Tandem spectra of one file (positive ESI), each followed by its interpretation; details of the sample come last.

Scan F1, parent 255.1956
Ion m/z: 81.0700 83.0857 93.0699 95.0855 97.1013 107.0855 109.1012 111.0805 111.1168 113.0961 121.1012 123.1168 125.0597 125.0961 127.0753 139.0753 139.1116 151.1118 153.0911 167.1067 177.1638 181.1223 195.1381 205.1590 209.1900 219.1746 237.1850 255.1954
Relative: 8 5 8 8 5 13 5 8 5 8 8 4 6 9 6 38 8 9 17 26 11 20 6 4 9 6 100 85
ion: [C6H9+ (C9H18O3 lost)] [C6H11+ (C9H16O3 lost)] [C7H9+ (C8H18O3 lost)] [C7H11+ (C8H16O3 lost)] [C7H13+ (C8H14O3 lost)] [C8H11+ (C7H16O3 lost)] [C8H13+ (C7H14O3 lost)] [C7H11O+ (C8H16O2 lost)] [C8H15+ (C7H12O3 lost)] - [C9H13+ (C6H14O3 lost)] [C9H15+ (C6H12O3 lost)] [C7H9O2+ (C8H18O lost)] [C8H13O+ (C7H14O2 lost)] [C7H11O2+ (C8H16O lost)] [C8H11O2+ (C7H16O lost)] [C9H15O+ (C6H12O2 lost)] [C10H15O+ (C5H12O2 lost)] [C9H13O2+ (C6H14O lost)] [C10H15O2+ (C5H12O lost)] [C13H21+ (C2H6O3 lost)] [C11H17O2+ (C4H10O lost)] [C12H19O2+ (C3H8O lost)] - - - [C15H25O2+ (H2O lost)] [C15H27O3+ (precursor)]
Interpretation: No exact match. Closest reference: b-Caryophyllene oxide, C=C1CCC2OC2(C)CCC2C1CC2(C)C ([M+H]+ 221.1900), shifted by +34.0055 (+H2O2). Ion C15H27O3+, neutral C15H26O3. Suggests two hydroxyls across a double bond. The link is tentative. Observed at 623 s.

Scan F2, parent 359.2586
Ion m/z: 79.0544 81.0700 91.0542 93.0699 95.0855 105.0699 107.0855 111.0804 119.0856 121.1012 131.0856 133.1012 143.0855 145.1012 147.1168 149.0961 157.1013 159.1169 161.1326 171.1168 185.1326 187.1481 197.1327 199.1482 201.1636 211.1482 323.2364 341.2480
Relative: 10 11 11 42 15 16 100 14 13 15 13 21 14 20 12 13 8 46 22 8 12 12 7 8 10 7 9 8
ion: [C6H7+] [C6H9+] [C7H7+] [C7H9+] [C7H11+] [C8H9+] [C8H11+] [C7H11O+] [C9H11+] [C9H13+] [C10H11+] [C10H13+] [C11H11+] - [C11H15+] [C10H13O+] [C12H13+] [C12H15+] [C12H17+ (C11H18O3 lost)] [C13H15+ (C10H20O3 lost)] [C14H17+ (C9H18O3 lost)] [C14H19+ (C9H16O3 lost)] [C15H17+ (C8H18O3 lost)] [C15H19+ (C8H16O3 lost)] [C15H21+ (C8H14O3 lost)] [C16H19+ (C7H16O3 lost)] [C23H31O+ (2 H2O lost)] [C23H33O2+ (H2O lost)]
Interpretation: Ion C23H35O3+, likely [M+H]+ of C23H34O3; structure open. Confidence 0.87. Observed at 624 s.

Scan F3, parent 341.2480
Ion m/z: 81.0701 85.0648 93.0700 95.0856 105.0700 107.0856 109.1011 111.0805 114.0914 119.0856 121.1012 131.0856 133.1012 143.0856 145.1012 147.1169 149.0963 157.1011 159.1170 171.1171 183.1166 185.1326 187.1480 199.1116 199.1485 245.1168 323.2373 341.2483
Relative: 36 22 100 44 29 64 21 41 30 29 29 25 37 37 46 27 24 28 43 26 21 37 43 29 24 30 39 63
ion: [C6H9+] [C5H9O+] [C7H9+] [C7H11+] [C8H9+] [C8H11+] [C8H13+] [C7H11O+] - [C9H11+] [C9H13+] [C10H11+] [C10H13+] [C11H11+ (C12H22O2 lost)] - [C11H15+ (C12H18O2 lost)] [C10H13O+ (C13H20O lost)] [C12H13+ (C11H20O2 lost)] [C12H15+ (C11H18O2 lost)] [C13H15+ (C10H18O2 lost)] [C14H15+ (C9H18O2 lost)] [C14H17+ (C9H16O2 lost)] [C14H19+ (C9H14O2 lost)] [C14H15O+ (C9H18O lost)] [C15H19+ (C8H14O2 lost)] - [C23H31O+ (H2O lost)] [C23H33O2+ (precursor)]
Interpretation: The ion is C23H33O2+. Confidence 1.00. Observed at 625 s.

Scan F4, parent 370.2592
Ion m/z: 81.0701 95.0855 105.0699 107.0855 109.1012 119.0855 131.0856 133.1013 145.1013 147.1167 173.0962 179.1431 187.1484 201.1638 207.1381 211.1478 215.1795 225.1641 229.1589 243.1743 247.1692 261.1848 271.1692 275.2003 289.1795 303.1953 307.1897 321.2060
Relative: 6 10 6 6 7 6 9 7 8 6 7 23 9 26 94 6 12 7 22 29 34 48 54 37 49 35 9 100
ion: [C6H9+] [C7H11+] [C8H9+] [C8H11+] [C8H13+] [C9H11+] [C10H11+] [C10H13+] - [C11H15+] [C12H13O+ (C8H23NO4 lost)] [C12H19O+ (C8H17NO4 lost)] [C14H19+ (C6H17NO5 lost)] [C15H21+ (C5H15NO5 lost)] [C13H19O2+ (C7H17NO3 lost)] - - [C17H21+ (C3H15NO5 lost)] - [C17H23O+ (C3H13NO4 lost)] - [C17H25O2+ (C3H11NO3 lost)] [C18H23O2+ (C2H13NO3 lost)] [C18H27O2+ (C2H9NO3 lost)] [C18H25O3+ (C2H11NO2 lost)] [C19H27O3+ (CH9NO2 lost)] [C18H27O4+ (C2H9NO lost)] [C19H29O4+ (CH7NO lost)]
Interpretation: Ion C20H36NO5+, likely [M+NH4]+ of C20H32O5; structure open. Confidence 1.00. Observed at 626 s.

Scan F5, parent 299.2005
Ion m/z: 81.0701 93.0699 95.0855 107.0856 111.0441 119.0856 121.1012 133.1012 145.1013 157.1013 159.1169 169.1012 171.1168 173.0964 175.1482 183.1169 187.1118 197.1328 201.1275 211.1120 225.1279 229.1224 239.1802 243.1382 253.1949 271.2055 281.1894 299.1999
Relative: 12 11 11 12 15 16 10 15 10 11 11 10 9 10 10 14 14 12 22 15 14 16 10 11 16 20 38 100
ion: [C6H9+] [C7H9+] [C7H11+] [C8H11+ (C12H16O2 lost)] [C6H7O2+ (C14H20 lost)] [C9H11+ (C11H16O2 lost)] [C9H13+ (C11H14O2 lost)] [C10H13+ (C10H14O2 lost)] - [C12H13+ (C8H14O2 lost)] [C12H15+ (C8H12O2 lost)] [C13H13+ (C7H14O2 lost)] [C13H15+ (C7H12O2 lost)] [C12H13O+ (C8H14O lost)] [C13H19+ (C7H8O2 lost)] [C14H15+ (C6H12O2 lost)] [C13H15O+ (C7H12O lost)] [C15H17+ (C5H10O2 lost)] [C14H17O+ (C6H10O lost)] [C15H15O+ (C5H12O lost)] [C16H17O+ (C4H10O lost)] [C15H17O2+ (C5H10 lost)] [C18H23+ (C2H4O2 lost)] [C16H19O2+ (C4H8 lost)] [C19H25+ (CH2O2 lost)] [C19H27O+ (CO lost)] [C20H25O+ (H2O lost)] [C20H27O2+ (precursor)]
Interpretation: The ion is C20H27O2+. Confidence 1.00. Observed at 627 s.

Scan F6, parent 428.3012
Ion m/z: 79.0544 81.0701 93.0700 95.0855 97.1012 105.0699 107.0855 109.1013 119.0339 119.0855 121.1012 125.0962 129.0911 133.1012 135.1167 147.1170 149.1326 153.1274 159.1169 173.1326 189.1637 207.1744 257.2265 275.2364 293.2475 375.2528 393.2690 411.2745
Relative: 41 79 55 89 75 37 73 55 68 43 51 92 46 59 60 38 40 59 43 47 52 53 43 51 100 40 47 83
ion: [C6H7+] [C6H9+] [C7H9+] [C7H11+] [C7H13+] [C8H9+] [C8H11+] [C8H13+] [C4H7O4+] [C9H11+] [C9H13+] [C8H13O+] [C7H13O2+] [C10H13+] [C10H15+] [C11H15+] [C11H17+] [C10H17O+] [C12H15+] [C13H17+] [C14H21+] [C14H23O+] - [C19H31O+ (C4H11NO5 lost)] [C19H33O2+ (C4H9NO4 lost)] [C23H35O4+ (2 H2O + NH3 lost)] - [C23H39O6+ (NH3 lost)]
Interpretation: Ion C23H42NO6+, likely [M+NH4]+ of C23H38O6; structure open. Confidence 0.99. Observed at 628 s.

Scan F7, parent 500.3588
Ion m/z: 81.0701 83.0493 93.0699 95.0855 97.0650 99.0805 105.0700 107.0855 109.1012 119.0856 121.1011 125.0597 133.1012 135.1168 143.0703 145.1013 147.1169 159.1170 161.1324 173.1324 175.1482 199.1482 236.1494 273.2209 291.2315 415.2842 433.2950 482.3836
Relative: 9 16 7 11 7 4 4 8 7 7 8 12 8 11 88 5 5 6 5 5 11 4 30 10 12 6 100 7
ion: [C6H9+] [C5H7O+] [C7H9+] [C7H11+] [C6H9O+] - - [C8H11+] [C8H13+] [C9H11+] [C9H13+] [C7H9O2+] [C10H13+] [C10H15+] [C7H11O3+] - [C11H15+] [C12H15+] [C12H17+] [C13H17+] [C13H19+] [C15H19+] [C10H22NO5+] [C19H29O+] [C19H31O2+] [C26H39O4+ (CH11NO3 lost)] [C26H41O5+ (CH9NO2 lost)] -
Interpretation: The ion is C27H50NO7+. Confidence 1.00. Observed at 630 s.

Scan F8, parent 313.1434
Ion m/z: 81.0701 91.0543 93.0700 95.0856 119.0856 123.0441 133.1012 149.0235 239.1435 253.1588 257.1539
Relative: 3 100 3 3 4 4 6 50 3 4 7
ion: - [C7H7+] - - - [C7H7O2+ (C12H14O2 lost)] [C10H13+ (C9H8O4 lost)] [C8H5O3+ (C11H16O lost)] - - [C17H21O2+ (C2O2 lost)]
Interpretation: The ion is C19H21O4+. Class: Benzene and substituted derivatives. Confidence 1.00. Observed at 631 s.

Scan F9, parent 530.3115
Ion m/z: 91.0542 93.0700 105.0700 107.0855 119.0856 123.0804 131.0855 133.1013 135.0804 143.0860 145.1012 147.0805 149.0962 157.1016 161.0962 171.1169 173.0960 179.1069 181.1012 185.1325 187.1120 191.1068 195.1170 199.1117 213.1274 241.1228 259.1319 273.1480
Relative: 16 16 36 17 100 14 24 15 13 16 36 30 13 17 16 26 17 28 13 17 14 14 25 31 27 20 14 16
ion: [C7H7+] [C7H9+] [C8H9+] [C8H11+] [C9H11+] [C8H11O+] [C10H11+] [C10H13+] [C9H11O+] [C11H11+] - [C10H11O+] [C10H13O+] [C12H13+] [C11H13O+] [C13H15+] [C12H13O+] [C11H15O2+] [C14H13+] [C14H17+] [C13H15O+] [C12H15O2+] [C15H15+] [C14H15O+] [C15H17O+] [C16H17O2+] - [C17H21O3+]
Interpretation: Ion C30H44NO7+, likely [M+NH4]+ of C30H40O7; structure open. Confidence 0.96. Observed at 632 s.

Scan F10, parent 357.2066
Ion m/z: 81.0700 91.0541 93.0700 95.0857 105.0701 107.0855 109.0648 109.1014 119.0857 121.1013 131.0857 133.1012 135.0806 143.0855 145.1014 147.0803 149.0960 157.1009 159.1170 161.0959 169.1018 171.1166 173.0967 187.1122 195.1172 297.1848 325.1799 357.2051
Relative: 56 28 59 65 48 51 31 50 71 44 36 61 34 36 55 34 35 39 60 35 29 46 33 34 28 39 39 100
ion: [C6H9+] [C7H7+] [C7H9+] [C7H11+] [C8H9+] [C8H11+] [C7H9O+] [C8H13+] [C9H11+] [C9H13+] [C10H11+] [C10H13+] [C9H11O+] [C11H11+] - [C10H11O+] [C10H13O+] [C12H13+] [C12H15+ (C10H14O4 lost)] [C11H13O+ (C11H16O3 lost)] [C13H13+ (C9H16O4 lost)] [C13H15+ (C9H14O4 lost)] [C12H13O+ (C10H16O3 lost)] [C13H15O+ (C9H14O3 lost)] [C15H15+ (C7H14O4 lost)] [C20H25O2+ (C2H4O2 lost)] [C21H25O3+ (CH4O lost)] [C22H29O4+ (precursor)]
Interpretation: The ion is C22H29O4+. Class: Prenol lipids. Confidence 1.00. Observed at 633 s.

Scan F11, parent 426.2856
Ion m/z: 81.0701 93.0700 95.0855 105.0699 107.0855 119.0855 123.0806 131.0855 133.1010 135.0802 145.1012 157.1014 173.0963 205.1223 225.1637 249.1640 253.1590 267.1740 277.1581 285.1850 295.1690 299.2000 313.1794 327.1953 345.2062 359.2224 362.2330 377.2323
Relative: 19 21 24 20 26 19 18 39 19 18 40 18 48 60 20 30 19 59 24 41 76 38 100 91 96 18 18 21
ion: [C6H9+] [C7H9+] [C7H11+] [C8H9+] [C8H11+] [C9H11+] [C8H11O+] [C10H11+] [C10H13+] [C9H11O+] - [C12H13+] [C12H13O+] [C13H17O2+] [C17H21+] - - - - - [C20H23O2+ (C3H17NO4 lost)] [C20H27O2+ (C3H13NO4 lost)] [C20H25O3+ (C3H15NO3 lost)] [C21H27O3+ (C2H13NO3 lost)] [C21H29O4+ (C2H11NO2 lost)] [C22H31O4+ (CH9NO2 lost)] [C21H32NO4+ (C2H8O2 lost)] [C22H33O5+ (CH7NO lost)]
Interpretation: Ion C23H40NO6+, likely [M+NH4]+ of C23H36O6; structure open. Confidence 1.00. Observed at 633 s.

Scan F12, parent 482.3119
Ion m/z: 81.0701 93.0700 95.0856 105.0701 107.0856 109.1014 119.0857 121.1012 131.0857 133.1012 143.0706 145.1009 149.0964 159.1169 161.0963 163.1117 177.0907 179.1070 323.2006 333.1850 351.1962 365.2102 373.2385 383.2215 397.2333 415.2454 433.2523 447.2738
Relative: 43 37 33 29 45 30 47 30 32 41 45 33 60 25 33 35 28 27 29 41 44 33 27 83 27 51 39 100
ion: [C6H9+] [C7H9+] [C7H11+] [C8H9+] [C8H11+] [C8H13+] [C9H11+] [C9H13+] [C10H11+] [C10H13+] [C7H11O3+] - [C10H13O+] [C12H15+] [C11H13O+] [C11H15O+] [C11H13O2+] [C11H15O2+] - - [C23H27O3+ (C3H17NO4 lost)] [C24H29O3+ (C2H15NO4 lost)] [C23H33O4+ (C3H11NO3 lost)] [C24H31O4+ (C2H13NO3 lost)] - - - [C26H39O6+ (H2O + NH3 lost)]
Interpretation: Ion C26H44NO7+, likely [M+NH4]+ of C26H40O7; structure open. Confidence 0.94. Observed at 633 s.

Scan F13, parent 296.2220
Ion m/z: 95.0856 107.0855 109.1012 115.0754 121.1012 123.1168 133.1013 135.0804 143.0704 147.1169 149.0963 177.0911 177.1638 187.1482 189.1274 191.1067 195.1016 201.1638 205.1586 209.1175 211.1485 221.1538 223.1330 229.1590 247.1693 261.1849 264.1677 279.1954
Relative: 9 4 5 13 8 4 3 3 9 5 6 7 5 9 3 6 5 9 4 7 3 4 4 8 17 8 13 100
ion: [C7H11+] [C8H11+ (C9H19NO3 lost)] [C8H13+ (C9H17NO3 lost)] [C6H11O2+ (C11H19NO lost)] [C9H13+ (C8H17NO3 lost)] - - - [C7H11O3+ (C10H19N lost)] [C11H15+ (C6H15NO3 lost)] [C10H13O+ (C7H17NO2 lost)] - [C13H21+ (C4H9NO3 lost)] [C14H19+ (C3H11NO3 lost)] - - [C11H15O3+ (C6H15N lost)] [C15H21+ (C2H9NO3 lost)] [C14H21O+ (C3H9NO2 lost)] [C12H17O3+ (C5H13N lost)] - - [C13H19O3+ (C4H11N lost)] [C16H21O+ (CH9NO2 lost)] [C16H23O2+ (CH7NO lost)] [C17H25O2+ (H2O + NH3 lost)] - [C17H27O3+ (NH3 lost)]
Interpretation: The ion is C17H30NO3+. Confidence 1.00. Observed at 634 s.

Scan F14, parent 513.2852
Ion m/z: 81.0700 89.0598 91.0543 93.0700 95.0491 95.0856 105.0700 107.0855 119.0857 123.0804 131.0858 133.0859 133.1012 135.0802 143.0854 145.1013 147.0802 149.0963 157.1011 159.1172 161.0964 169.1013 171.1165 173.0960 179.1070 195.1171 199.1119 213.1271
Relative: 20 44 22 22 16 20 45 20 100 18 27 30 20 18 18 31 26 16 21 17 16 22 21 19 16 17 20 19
ion: [C6H9+] - [C7H7+] [C7H9+] [C6H7O+] [C7H11+] [C8H9+] [C8H11+] [C9H11+] [C8H11O+] [C10H11+] - [C10H13+] [C9H11O+] [C11H11+] - [C10H11O+] [C10H13O+] [C12H13+] [C12H15+] [C11H13O+] [C13H13+] [C13H15+] [C12H13O+] [C11H15O2+] [C15H15+] [C14H15O+] [C15H17O+]
Interpretation: The ion is C30H41O7+. Confidence 0.99. Observed at 635 s.

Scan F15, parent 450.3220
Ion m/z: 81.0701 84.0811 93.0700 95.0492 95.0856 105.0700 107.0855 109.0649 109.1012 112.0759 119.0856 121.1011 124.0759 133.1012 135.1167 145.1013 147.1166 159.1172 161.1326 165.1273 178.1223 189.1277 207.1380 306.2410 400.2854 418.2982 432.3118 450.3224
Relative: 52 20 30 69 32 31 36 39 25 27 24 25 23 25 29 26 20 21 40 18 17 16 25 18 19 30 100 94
ion: [C6H9+] [C5H10N+] [C7H9+] [C6H7O+] [C7H11+] [C8H9+] [C8H11+] [C7H9O+] [C8H13+] [C6H10NO+] [C9H11+] [C9H13+] [C7H10NO+] [C10H13+] [C10H15+] - [C11H15+] [C12H15+] [C12H17+] [C11H17O+] [C11H16NO+] [C13H17O+] [C13H19O2+] - [C25H38NO3+ (CH6O2 lost)] - [C26H42NO4+ (H2O lost)] [C26H44NO5+ (precursor)]
Interpretation: The ion is C26H44NO5+. Confidence 0.98. Observed at 636 s.

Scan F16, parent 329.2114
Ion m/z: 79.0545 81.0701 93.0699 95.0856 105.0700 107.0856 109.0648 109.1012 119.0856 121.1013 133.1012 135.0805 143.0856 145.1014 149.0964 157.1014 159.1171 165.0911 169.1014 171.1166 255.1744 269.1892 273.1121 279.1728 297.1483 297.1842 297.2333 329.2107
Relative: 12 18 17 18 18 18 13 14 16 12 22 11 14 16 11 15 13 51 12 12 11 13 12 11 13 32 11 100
ion: [C6H7+] [C6H9+] [C7H9+] [C7H11+] [C8H9+] [C8H11+] [C7H9O+] [C8H13+] [C9H11+] [C9H13+] [C10H13+ (C11H16O3 lost)] [C9H11O+ (C12H18O2 lost)] [C11H11+ (C10H18O3 lost)] - [C10H13O+ (C11H16O2 lost)] [C12H13+ (C9H16O3 lost)] [C12H15+ (C9H14O3 lost)] [C10H13O2+ (C11H16O lost)] [C13H13+ (C8H16O3 lost)] [C13H15+ (C8H14O3 lost)] [C18H23O+ (C3H6O2 lost)] [C19H25O+ (C2H4O2 lost)] - - - [C20H25O2+ (CH4O lost)] - [C21H29O3+ (precursor)]
Interpretation: The ion is C21H29O3+. Confidence 1.00. Observed at 637 s.

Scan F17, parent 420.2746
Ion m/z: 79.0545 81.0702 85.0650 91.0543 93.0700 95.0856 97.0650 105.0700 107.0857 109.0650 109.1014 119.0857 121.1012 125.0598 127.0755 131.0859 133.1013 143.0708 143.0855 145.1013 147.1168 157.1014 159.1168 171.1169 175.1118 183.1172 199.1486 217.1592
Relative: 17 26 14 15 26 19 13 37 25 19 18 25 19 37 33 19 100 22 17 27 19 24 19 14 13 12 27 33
ion: [C6H7+] [C6H9+] [C5H9O+] [C7H7+] [C7H9+] [C7H11+] [C6H9O+] [C8H9+] [C8H11+] [C7H9O+] [C8H13+] [C9H11+] [C9H13+] [C7H9O2+] [C7H11O2+] [C10H11+] [C10H13+] [C7H11O3+] [C11H11+] - [C11H15+] [C12H13+] [C12H15+] [C13H15+] [C12H15O+] [C14H15+] [C15H19+] [C15H21O+]
Interpretation: The ion is C24H38NO5+. Confidence 1.00. Observed at 641 s.

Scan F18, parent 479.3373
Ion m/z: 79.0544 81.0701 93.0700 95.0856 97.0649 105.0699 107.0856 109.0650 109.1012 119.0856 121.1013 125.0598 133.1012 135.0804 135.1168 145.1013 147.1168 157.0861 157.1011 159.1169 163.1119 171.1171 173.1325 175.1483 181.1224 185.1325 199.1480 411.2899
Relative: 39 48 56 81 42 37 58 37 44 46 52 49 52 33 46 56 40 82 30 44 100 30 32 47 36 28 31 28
ion: [C6H7+] [C6H9+] [C7H9+] [C7H11+] [C6H9O+] [C8H9+] [C8H11+] [C7H9O+] [C8H13+] [C9H11+] [C9H13+] [C7H9O2+] [C10H13+] [C9H11O+] [C10H15+] - [C11H15+] [C8H13O3+] [C12H13+] [C12H15+] [C11H15O+] [C13H15+] [C13H17+] [C13H19+] [C11H17O2+] [C14H17+] [C15H19+] [C27H39O3+ (CH8O3 lost)]
Interpretation: The ion is C28H47O6+. Confidence 1.00. Observed at 641 s.

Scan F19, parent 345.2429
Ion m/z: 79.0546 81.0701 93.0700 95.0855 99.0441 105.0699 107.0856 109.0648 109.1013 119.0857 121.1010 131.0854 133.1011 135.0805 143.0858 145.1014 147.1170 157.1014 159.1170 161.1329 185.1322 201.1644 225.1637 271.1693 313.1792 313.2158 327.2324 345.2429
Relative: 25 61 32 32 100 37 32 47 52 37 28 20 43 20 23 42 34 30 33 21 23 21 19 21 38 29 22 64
ion: [C6H7+] [C6H9+] [C7H9+] [C7H11+] [C5H7O2+] [C8H9+] [C8H11+] [C7H9O+] [C8H13+] [C9H11+] [C9H13+] [C10H11+] [C10H13+] [C9H11O+] [C11H11+] - [C11H15+ (C11H18O3 lost)] [C12H13+ (C10H20O3 lost)] [C12H15+ (C10H18O3 lost)] [C12H17+ (C10H16O3 lost)] [C14H17+ (C8H16O3 lost)] [C15H21+ (C7H12O3 lost)] [C17H21+ (C5H12O3 lost)] [C18H23O2+ (C4H10O lost)] - [C21H29O2+ (CH4O lost)] [C22H31O2+ (H2O lost)] [C22H33O3+ (precursor)]
Interpretation: The ion is C22H33O3+. Confidence 0.99. Observed at 645 s.

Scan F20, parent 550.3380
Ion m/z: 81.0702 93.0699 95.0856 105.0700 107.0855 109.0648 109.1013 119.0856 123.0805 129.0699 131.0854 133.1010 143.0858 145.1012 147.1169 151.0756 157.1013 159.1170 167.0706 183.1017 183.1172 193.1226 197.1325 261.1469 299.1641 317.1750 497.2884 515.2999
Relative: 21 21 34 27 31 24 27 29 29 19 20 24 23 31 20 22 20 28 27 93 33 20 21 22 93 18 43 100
ion: [C6H9+] [C7H9+] [C7H11+] [C8H9+] [C8H11+] [C7H9O+] [C8H13+] [C9H11+] [C8H11O+] [C10H9+] [C10H11+] [C10H13+] [C11H11+] - [C11H15+] [C9H11O2+] [C12H13+] [C12H15+] [C9H11O3+] [C10H15O3+] [C14H15+] [C12H17O2+] [C15H17+] - [C19H23O3+] [C19H25O4+] [C30H41O6+ (2 H2O + NH3 lost)] [C30H43O7+ (H2O + NH3 lost)]
Interpretation: Ion C30H48NO8+, likely [M+NH4]+ of C30H44O8; structure open. Confidence 0.99. Observed at 645 s.

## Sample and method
Source given for the study: environmental samples
Acquired on: Q Exactive
Preparation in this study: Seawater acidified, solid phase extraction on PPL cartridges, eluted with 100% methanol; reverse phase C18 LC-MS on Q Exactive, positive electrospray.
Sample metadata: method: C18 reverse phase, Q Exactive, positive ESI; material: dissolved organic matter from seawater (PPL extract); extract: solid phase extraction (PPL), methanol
Data set: Lab ETNP 2017 and 2018
Repository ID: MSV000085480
